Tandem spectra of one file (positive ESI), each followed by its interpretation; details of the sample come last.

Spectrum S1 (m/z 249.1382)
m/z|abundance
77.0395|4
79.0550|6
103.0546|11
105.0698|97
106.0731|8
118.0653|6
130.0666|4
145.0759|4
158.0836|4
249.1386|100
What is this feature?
Fragments: 105.0698 C8H9+, 103.0546 C8H7+, 79.0550 C6H7+. The ion is C17H17N2+. It comes off at 7.4 min.

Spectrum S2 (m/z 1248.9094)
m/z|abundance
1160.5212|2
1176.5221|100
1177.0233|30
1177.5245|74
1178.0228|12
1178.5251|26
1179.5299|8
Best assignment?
No annotation. It comes off at 7.4 min.

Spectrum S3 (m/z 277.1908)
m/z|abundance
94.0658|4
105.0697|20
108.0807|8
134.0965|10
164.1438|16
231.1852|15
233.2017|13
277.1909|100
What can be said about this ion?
Assigned ions: 164.1438 C11H18N+, 105.0697 C8H9+. The ion is C16H25N2O2+. It comes off at 7.4 min.

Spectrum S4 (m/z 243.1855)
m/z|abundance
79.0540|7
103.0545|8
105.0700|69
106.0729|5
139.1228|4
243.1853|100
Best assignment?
Fragments: 105.0700 C8H9+, 103.0545 C8H7+, 79.0540 C6H7+. The ion is C16H23N2+. It comes off at 7.4 min.

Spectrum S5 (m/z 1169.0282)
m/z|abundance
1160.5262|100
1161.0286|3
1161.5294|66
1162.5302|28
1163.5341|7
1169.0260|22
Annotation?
No confident match or formula. It comes off at 7.5 min.

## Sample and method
Organism or sample type: Pseudoalteromonas
MS platform: impact II
Extract: dried (lyophilized) material
Material: bacterial culture from coral isolate
